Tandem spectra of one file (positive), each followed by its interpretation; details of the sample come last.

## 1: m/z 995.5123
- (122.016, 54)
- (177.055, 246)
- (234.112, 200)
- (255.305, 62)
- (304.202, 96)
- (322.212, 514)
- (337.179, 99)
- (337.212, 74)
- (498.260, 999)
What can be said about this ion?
Ion formula C54H71N6O12+; adduct and structure open. Estimated probability 0.98. RT = 4.3 min.
Fragment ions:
  m/z 177.055 C10H9O3+
  m/z 234.112 C13H16NO3+
  m/z 255.305 C18H39+
  m/z 304.202 C17H26N3O2+
  m/z 322.212 C17H28N3O3+
  m/z 498.260 C27H36N3O6+

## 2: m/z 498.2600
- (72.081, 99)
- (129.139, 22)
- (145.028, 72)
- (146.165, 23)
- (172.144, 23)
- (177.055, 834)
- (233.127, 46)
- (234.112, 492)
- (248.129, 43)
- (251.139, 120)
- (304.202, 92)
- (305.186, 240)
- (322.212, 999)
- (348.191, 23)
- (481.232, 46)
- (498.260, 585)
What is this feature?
Level 2: Di-feruloyl-spermidine | C27H35N3O6 | [M+H]+ | C(CCCNCCCNC(=O)C=Cc1ccc(O)c(OC)c1)NC(=O)C=Cc1ccc(O)c(OC)c1. RT = 4.3 min.
Fragment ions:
  m/z 145.028 C9H5O2+
  m/z 146.165 C7H20N3+
  m/z 177.055 C10H9O3+ feruloyl acylium
  m/z 234.112 C13H16NO3+ (*CCCNC(=O)C=Cc1ccc(O)c(OC)c1)
  m/z 305.186 C17H25N2O3+
  m/z 322.212 C17H28N3O3+
  m/z 498.260 C27H36N3O6+ (precursor)

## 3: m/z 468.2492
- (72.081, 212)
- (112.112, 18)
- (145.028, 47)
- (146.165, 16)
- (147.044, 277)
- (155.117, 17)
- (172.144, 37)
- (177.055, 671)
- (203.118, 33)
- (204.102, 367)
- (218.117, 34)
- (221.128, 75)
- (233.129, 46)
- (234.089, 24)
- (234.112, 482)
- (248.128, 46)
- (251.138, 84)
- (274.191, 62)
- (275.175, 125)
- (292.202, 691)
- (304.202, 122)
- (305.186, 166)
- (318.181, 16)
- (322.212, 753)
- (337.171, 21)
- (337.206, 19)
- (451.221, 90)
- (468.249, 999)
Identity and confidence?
Ion formula C26H34N3O5+; adduct and structure open. Estimated probability 1.00. RT = 4.3 min.
Fragment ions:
  m/z 72.081 C4H10N+
  m/z 145.028 C9H5O2+
  m/z 147.044 C9H7O2+
  m/z 172.144 C8H18N3O+
  m/z 177.055 C10H9O3+
  m/z 203.118 C12H15N2O+
  m/z 204.102 C12H14NO2+
  m/z 218.117 C13H16NO2+
  m/z 221.128 C12H17N2O2+
  m/z 233.129 C13H17N2O2+
  m/z 234.112 C13H16NO3+
  m/z 248.128 C14H18NO3+
  m/z 251.138 C13H19N2O3+
  m/z 274.191 C16H24N3O+
  m/z 275.175 C16H23N2O2+
  m/z 292.202 C16H26N3O2+
  m/z 304.202 C17H26N3O2+
  m/z 305.186 C17H25N2O3+
  m/z 322.212 C17H28N3O3+
  m/z 451.221 C26H31N2O5+ loss of NH3
  m/z 468.249 C26H34N3O5+ (precursor)

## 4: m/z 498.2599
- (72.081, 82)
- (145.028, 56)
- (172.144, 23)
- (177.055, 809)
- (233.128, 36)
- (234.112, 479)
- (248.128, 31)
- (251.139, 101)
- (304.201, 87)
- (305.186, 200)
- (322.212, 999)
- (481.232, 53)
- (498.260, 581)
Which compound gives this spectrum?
C27H35N3O6, seen as [M+H]+. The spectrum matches Di-feruloyl-spermidine, COc1cc(C=CC(=O)NCCCCNCCCNC(=O)C=Cc2ccc(O)c(OC)c2)ccc1O (MSI level 2). RT = 4.3 min.
Fragment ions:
  m/z 145.028 C9H5O2+
  m/z 177.055 C10H9O3+ feruloyl acylium
  m/z 234.112 C13H16NO3+ (*CCCNC(=O)C=Cc1ccc(O)c(OC)c1)
  m/z 305.186 C17H25N2O3+
  m/z 322.212 C17H28N3O3+
  m/z 498.260 C27H36N3O6+ (precursor)

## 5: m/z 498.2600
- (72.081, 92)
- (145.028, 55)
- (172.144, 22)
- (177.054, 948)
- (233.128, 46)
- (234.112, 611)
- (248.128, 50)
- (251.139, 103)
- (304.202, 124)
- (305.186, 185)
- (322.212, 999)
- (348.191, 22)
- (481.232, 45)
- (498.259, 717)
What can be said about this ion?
Di-feruloyl-spermidine, C27H35N3O6, [M+H]+, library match (level 2). SMILES COc1cc(C=CC(=O)NCCCCNCCCNC(=O)C=Cc2ccc(O)c(OC)c2)ccc1O. (Benzenoids > Phenols). RT = 4.3 min.
Fragment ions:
  m/z 145.028 C9H5O2+
  m/z 177.054 C10H9O3+ feruloyl acylium
  m/z 234.112 C13H16NO3+ (*CCCNC(=O)C=Cc1ccc(O)c(OC)c1)
  m/z 305.186 C17H25N2O3+
  m/z 322.212 C17H28N3O3+
  m/z 498.259 C27H36N3O6+ (precursor)

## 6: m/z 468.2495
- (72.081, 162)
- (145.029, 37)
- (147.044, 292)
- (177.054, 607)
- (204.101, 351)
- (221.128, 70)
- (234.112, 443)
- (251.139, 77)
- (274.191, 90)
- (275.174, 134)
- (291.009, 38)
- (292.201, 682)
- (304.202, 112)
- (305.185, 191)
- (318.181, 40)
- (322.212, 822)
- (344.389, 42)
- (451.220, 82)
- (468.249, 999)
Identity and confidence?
Ion formula C26H34N3O5+; adduct and structure open. Estimated probability 1.00. RT = 4.3 min.
Fragment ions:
  m/z 72.081 C4H10N+
  m/z 145.029 C9H5O2+
  m/z 147.044 C9H7O2+
  m/z 177.054 C10H9O3+
  m/z 204.101 C12H14NO2+
  m/z 221.128 C12H17N2O2+
  m/z 234.112 C13H16NO3+
  m/z 251.139 C13H19N2O3+
  m/z 274.191 C16H24N3O+
  m/z 292.201 C16H26N3O2+
  m/z 304.202 C17H26N3O2+
  m/z 305.185 C17H25N2O3+
  m/z 318.181 C17H24N3O3+
  m/z 322.212 C17H28N3O3+
  m/z 468.249 C26H34N3O5+ (precursor)

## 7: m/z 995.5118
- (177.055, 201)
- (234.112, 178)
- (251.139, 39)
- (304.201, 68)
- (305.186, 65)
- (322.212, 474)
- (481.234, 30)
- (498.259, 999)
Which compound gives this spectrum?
Ion formula C54H71N6O12+; adduct and structure open. Estimated probability 0.98. RT = 4.4 min.
Fragment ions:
  m/z 177.055 C10H9O3+
  m/z 234.112 C13H16NO3+
  m/z 304.201 C17H26N3O2+
  m/z 305.186 C17H25N2O3+
  m/z 322.212 C17H28N3O3+
  m/z 498.259 C27H36N3O6+

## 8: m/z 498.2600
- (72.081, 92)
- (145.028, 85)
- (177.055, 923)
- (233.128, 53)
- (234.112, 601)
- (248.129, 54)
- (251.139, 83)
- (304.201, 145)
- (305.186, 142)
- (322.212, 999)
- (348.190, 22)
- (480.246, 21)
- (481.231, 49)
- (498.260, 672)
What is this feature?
Tentative: Di-feruloyl-spermidine (C27H35N3O6, [M+H]+), COc1cc(C=CC(=O)NCCCCNCCCNC(=O)C=Cc2ccc(O)c(OC)c2)ccc1O, or a close isomer. RT = 4.4 min.
Fragment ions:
  m/z 145.028 C9H5O2+
  m/z 177.055 C10H9O3+
  m/z 234.112 C13H16NO3+
  m/z 305.186 C17H25N2O3+
  m/z 322.212 C17H28N3O3+
  m/z 498.260 C27H36N3O6+ (precursor)

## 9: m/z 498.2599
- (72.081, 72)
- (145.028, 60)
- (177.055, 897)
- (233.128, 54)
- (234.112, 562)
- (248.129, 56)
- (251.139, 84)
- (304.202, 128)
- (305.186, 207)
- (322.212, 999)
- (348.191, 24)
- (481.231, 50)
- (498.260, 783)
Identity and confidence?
Tentative: Di-feruloyl-spermidine (C27H35N3O6, [M+H]+), N(CCCCNCCCNC(=O)C=Cc1ccc(O)c(OC)c1)C(=O)C=Cc1ccc(O)c(OC)c1, or a close isomer. Class: Benzenoids > Phenols. RT = 4.4 min.
Fragment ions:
  m/z 145.028 C9H5O2+
  m/z 177.055 C10H9O3+
  m/z 234.112 C13H16NO3+
  m/z 305.186 C17H25N2O3+
  m/z 322.212 C17H28N3O3+
  m/z 498.260 C27H36N3O6+ (precursor)

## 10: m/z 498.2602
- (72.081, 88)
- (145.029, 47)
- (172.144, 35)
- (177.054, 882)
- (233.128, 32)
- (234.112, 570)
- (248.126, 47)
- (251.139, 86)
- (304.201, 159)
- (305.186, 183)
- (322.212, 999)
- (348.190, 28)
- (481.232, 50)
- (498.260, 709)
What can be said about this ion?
C27H35N3O6, [M+H]+: Di-feruloyl-spermidine or an isomer (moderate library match). C(CCNC(=O)C=Cc1ccc(O)c(OC)c1)CNCCCNC(=O)C=Cc1ccc(O)c(OC)c1. (Benzenoids / Phenols). RT = 4.4 min.
Fragment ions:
  m/z 145.029 C9H5O2+
  m/z 177.054 C10H9O3+
  m/z 234.112 C13H16NO3+
  m/z 305.186 C17H25N2O3+
  m/z 322.212 C17H28N3O3+
  m/z 498.260 C27H36N3O6+ (precursor)

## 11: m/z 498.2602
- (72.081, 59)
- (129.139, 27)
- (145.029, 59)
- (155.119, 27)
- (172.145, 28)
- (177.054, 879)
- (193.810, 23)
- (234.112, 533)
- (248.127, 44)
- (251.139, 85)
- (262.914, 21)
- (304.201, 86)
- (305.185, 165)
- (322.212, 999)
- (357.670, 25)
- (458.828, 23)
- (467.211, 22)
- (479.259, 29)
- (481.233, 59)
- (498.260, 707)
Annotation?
[M+H]+ of C27H35N3O6. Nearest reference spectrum Di-feruloyl-spermidine, c1(OC)cc(C=CC(=O)NCCCCNCCCNC(=O)C=Cc2ccc(O)c(OC)c2)ccc1O; the fit is partial, so an isomer is as likely. RT = 4.4 min.
Fragment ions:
  m/z 145.029 C9H5O2+
  m/z 177.054 C10H9O3+
  m/z 234.112 C13H16NO3+
  m/z 305.185 C17H25N2O3+
  m/z 322.212 C17H28N3O3+
  m/z 498.260 C27H36N3O6+ (precursor)

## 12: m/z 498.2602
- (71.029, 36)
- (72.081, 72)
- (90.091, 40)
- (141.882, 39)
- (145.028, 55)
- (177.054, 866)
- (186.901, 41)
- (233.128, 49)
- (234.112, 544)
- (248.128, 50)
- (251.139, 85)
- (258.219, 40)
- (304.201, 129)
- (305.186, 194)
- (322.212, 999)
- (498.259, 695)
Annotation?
Level 3: C27H35N3O6 | [M+H]+ | Di-feruloyl-spermidine or isomer | COc1cc(C=CC(=O)NCCCCNCCCNC(=O)C=Cc2ccc(O)c(OC)c2)ccc1O. Belongs to Phenols. RT = 4.4 min.
Fragment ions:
  m/z 145.028 C9H5O2+
  m/z 177.054 C10H9O3+
  m/z 234.112 C13H16NO3+
  m/z 305.186 C17H25N2O3+
  m/z 322.212 C17H28N3O3+
  m/z 498.259 C27H36N3O6+ (precursor)

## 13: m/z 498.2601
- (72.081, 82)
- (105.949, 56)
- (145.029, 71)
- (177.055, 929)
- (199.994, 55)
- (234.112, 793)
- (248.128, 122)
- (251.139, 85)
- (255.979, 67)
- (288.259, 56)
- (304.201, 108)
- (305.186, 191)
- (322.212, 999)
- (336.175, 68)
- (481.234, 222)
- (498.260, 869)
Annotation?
Ion formula C27H36N3O6+; adduct and structure open. Class: Phenols. Estimated probability 1.00. RT = 4.4 min.
Fragment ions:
  m/z 72.081 C4H10N+
  m/z 145.029 C9H5O2+
  m/z 177.055 C10H9O3+
  m/z 234.112 C13H16NO3+
  m/z 248.128 C14H18NO3+
  m/z 251.139 C13H19N2O3+
  m/z 305.186 C17H25N2O3+
  m/z 322.212 C17H28N3O3+
  m/z 336.175 C25H22N+
  m/z 481.234 C27H33N2O6+ loss of NH3
  m/z 498.260 C27H36N3O6+ (precursor)

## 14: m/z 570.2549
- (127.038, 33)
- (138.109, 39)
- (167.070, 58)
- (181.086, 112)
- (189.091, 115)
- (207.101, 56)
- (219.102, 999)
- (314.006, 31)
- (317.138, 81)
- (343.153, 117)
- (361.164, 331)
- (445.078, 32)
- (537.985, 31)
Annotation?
C27H40NO12+; most likely C27H36O12 as [M+NH4]+. No structure assigned. Estimated probability 0.99. RT = 4.5 min.
Fragment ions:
  m/z 167.070 C9H11O3+
  m/z 181.086 C10H13O3+
  m/z 189.091 C12H13O2+
  m/z 207.101 C12H15O3+
  m/z 219.102 C13H15O3+
  m/z 317.138 C18H21O5+
  m/z 343.153 C20H23O5+
  m/z 361.164 C20H25O6+

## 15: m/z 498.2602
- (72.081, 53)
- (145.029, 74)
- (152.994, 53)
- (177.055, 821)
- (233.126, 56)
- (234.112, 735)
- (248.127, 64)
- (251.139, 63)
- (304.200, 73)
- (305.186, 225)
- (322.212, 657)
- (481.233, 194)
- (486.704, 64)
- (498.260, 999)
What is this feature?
Ion formula C27H36N3O6+; adduct and structure open. Class: Phenols. Estimated probability 1.00. RT = 4.5 min.
Fragment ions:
  m/z 72.081 C4H10N+
  m/z 145.029 C9H5O2+
  m/z 177.055 C10H9O3+
  m/z 234.112 C13H16NO3+
  m/z 248.127 C14H18NO3+
  m/z 251.139 C13H19N2O3+
  m/z 305.186 C17H25N2O3+
  m/z 322.212 C17H28N3O3+
  m/z 481.233 C27H33N2O6+ loss of NH3
  m/z 498.260 C27H36N3O6+ (precursor)

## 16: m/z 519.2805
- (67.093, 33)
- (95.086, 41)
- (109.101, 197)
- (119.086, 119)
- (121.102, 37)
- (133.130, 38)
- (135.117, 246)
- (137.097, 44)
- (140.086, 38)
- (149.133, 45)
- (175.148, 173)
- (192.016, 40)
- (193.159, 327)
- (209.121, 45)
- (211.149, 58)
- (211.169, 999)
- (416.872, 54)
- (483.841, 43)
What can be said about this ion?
C25H43O11+; most likely C25H42O11 as [M+H]+. No structure assigned. Class: Fatty Acyls. Estimated probability 0.91. RT = 4.6 min.
Fragment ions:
  m/z 95.086 C7H11+
  m/z 109.101 C8H13+
  m/z 119.086 C9H11+
  m/z 135.117 C10H15+
  m/z 137.097 C9H13O+
  m/z 149.133 C11H17+
  m/z 175.148 C13H19+
  m/z 193.159 C13H21O+
  m/z 211.149 C16H19+
  m/z 211.169 C13H23O2+

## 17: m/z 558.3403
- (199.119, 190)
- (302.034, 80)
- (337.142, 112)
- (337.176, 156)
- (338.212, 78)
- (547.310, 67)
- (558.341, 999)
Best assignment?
Not annotated. RT = 4.7 min

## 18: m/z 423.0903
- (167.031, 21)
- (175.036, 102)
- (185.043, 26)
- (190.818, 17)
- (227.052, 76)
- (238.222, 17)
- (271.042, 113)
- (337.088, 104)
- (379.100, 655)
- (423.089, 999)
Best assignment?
C17H20NaO11+; most likely C17H20O11 as [M+Na]+. No structure assigned. Class: Organooxygen compounds. Estimated probability 0.99. RT = 4.7 min.
Fragment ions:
  m/z 175.036 C8H8NaO3+
  m/z 227.052 C8H12NaO6+
  m/z 271.042 C9H12NaO8+
  m/z 379.100 C16H20NaO9+ loss of CO2
  m/z 423.089 C17H20NaO11+ (precursor)
Ranked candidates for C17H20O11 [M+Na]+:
  COC(=O)c1ccccc1OC1OC(COC(=O)CC(=O)O)C(O)C(O)C1O (in silico) (0.21)
  none of these (0.79)

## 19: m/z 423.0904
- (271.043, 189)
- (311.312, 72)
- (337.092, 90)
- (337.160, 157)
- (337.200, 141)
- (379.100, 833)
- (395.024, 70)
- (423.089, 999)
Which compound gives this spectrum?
C17H20NaO11+; most likely C17H20O11 as [M+Na]+. No structure assigned. Estimated probability 0.93. RT = 4.8 min.
Fragment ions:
  m/z 271.043 C9H12NaO8+
  m/z 337.092 C16H17O8+ loss of CH3NaO3
  m/z 379.100 C16H20NaO9+ loss of CO2
  m/z 423.089 C17H20NaO11+ (precursor)
Ranked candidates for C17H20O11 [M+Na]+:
  COC(=O)c1ccccc1OC1OC(COC(=O)CC(=O)O)C(O)C(O)C1O (in silico) (0.21)
  none of these (0.79)

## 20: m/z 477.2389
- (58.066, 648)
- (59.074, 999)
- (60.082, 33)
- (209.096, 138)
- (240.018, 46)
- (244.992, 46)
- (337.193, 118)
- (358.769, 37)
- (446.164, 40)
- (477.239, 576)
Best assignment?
Unassigned. RT = 4.8 min

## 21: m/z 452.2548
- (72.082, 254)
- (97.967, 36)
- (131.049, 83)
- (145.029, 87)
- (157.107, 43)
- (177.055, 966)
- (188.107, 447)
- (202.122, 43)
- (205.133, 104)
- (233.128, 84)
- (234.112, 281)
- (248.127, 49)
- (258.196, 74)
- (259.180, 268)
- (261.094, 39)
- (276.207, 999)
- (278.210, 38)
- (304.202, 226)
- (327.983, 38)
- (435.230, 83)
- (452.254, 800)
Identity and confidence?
C26H34N3O4+; most likely C26H33N3O4 as [M+H]+. No structure assigned. Estimated probability 0.98. RT = 4.8 min.
Fragment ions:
  m/z 72.082 C4H10N+
  m/z 131.049 C9H7O+
  m/z 145.029 C9H5O2+
  m/z 177.055 C10H9O3+
  m/z 188.107 C12H14NO+
  m/z 202.122 C13H16NO+
  m/z 205.133 C12H17N2O+
  m/z 233.128 C13H17N2O2+
  m/z 234.112 C13H16NO3+
  m/z 258.196 C16H24N3+
  m/z 259.180 C16H23N2O+
  m/z 276.207 C16H26N3O+
  m/z 304.202 C17H26N3O2+
  m/z 435.230 C26H31N2O4+ loss of NH3
  m/z 452.254 C26H34N3O4+ (precursor)
Ranked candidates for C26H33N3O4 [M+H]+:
  COc1cc(C=CC(=O)N(CCCCN)CCCNC(=O)C=Cc2ccccc2)ccc1O (in silico) (0.12)
  COc1cc(C=CC(=O)NCCCCNCCCNC(=O)C=Cc2ccccc2)ccc1O (in silico) (0.03)
  none of these (0.85)

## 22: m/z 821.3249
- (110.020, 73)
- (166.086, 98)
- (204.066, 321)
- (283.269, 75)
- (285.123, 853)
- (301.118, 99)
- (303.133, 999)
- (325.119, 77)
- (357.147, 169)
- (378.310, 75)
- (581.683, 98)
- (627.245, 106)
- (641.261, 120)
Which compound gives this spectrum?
C41H49N4O14+; most likely C41H48N4O14 as [M+H]+. No structure assigned. Class: Tetrapyrroles and derivatives. Estimated probability 0.97. RT = 4.8 min.
Fragment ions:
  m/z 166.086 C9H12NO2+
  m/z 204.066 C11H10NO3+
  m/z 285.123 C16H17N2O3+
  m/z 301.118 C16H17N2O4+
  m/z 303.133 C16H19N2O4+
  m/z 325.119 C18H17N2O4+
  m/z 357.147 C19H21N2O5+
  m/z 641.261 C35H37N4O8+
Ranked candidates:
  COC(=O)C1C(=O)c2c([nH]c(Cc3[nH]c(C=O)c(C)c3CCOC3OC(CO)C(O)C(O)C3O)c2C)C1c1[nH]c(C=C2NC(=O)C(C3CO3)=C2C)c(C)c1CCC(=O)O as [M+H]+ (in silico) (0.10)
  Ep-PxB-2, COC(=O)C1C(=O)c2c([nH]c(Cc3[nH]c(C=O)c(C)c3CCOC3OC(CO)C(O)C(O)C3O)c2C)C1c1[nH]c(C=C2NC(=O)C(C(O)CO)=C2C)c(C)c1CCC(=O)O as [M+H-H2O]+ (0.04)
  COC(=O)C1C(=O)c2c([nH]c(Cc3[nH]c(C=O)c(C)c3CCOC3OC(CO)C=C(O)C3O)c2C)C1c1[nH]c(C=C2NC(=O)C(C(O)CO)=C2C)c(C)c1CCC(=O)O as [M+H]+ (in silico) (0.03)
  none of these (0.83)

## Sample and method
Species: Aglaonema commutatum
Acquired on: Orbitrap Fusion
Run details: material: stem; setting: botanical garden, adult live plants
Data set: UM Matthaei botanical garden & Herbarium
